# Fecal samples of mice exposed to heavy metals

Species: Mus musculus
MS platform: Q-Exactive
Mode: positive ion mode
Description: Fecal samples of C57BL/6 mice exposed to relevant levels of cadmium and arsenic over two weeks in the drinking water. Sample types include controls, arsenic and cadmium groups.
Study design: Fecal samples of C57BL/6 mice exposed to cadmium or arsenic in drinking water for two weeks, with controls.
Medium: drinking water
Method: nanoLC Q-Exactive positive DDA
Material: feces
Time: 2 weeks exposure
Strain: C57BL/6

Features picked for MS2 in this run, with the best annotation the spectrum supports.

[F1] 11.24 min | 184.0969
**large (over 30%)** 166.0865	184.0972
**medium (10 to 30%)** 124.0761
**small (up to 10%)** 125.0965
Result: Ion formula C9H14NO3+; adduct and structure open. Confidence 1.00.

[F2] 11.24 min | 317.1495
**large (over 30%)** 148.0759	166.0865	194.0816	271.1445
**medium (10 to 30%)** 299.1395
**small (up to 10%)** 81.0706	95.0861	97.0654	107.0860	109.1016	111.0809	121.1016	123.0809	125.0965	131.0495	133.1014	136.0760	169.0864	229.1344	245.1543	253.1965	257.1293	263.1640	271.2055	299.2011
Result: Main product ions: 271.1445 C16H19N2O2+, 194.0816 C10H12NO3+, 166.0865 C9H12NO2+, 148.0759 C9H10NO+. Ion formula C17H21N2O4+; adduct and structure open. Confidence 0.99.

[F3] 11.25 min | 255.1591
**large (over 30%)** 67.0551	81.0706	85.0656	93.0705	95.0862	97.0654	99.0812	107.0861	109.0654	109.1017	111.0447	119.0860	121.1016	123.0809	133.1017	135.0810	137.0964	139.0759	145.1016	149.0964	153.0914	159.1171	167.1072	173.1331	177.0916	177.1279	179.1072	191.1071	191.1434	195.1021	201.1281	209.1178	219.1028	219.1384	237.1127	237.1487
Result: Peaks explained: 237.1487 C14H21O3+, 219.1384 C14H19O2+, 191.1071 C12H15O2+, 179.1072 C11H15O2+, 111.0447 C6H7O2+, 107.0861 C8H11+. Ion formula C14H23O4+; adduct and structure open. Confidence 1.00.

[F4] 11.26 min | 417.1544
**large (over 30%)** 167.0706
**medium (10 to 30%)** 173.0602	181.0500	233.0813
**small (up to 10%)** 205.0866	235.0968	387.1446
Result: Fragment formulas: 233.0813 C13H13O4+, 181.0500 C9H9O4+, 173.0602 C11H9O2+, 167.0706 C9H11O3+. Ion formula C22H25O8+; adduct and structure open. Likely class: Furanoid lignans. Confidence 0.99.
Chance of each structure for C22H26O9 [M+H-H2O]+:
  Ciwujiatone, COc1cc(C(=O)C2COC(c3cc(OC)c(O)c(OC)c3)C2CO)cc(OC)c1O, p=0.34
  not listed, p=0.66

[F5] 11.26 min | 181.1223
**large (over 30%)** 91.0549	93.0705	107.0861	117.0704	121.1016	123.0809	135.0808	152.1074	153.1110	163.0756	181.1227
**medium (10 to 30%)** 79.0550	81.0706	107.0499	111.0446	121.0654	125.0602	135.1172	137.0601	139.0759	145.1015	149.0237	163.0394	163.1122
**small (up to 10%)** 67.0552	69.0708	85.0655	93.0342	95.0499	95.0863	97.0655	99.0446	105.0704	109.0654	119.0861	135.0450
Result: Assigned ions: 135.0808 C9H11O+, 123.0809 C8H11O+, 121.1016 C9H13+, 91.0549 C7H7+. Ion formula C11H17O2+; adduct and structure open. Confidence 1.00.
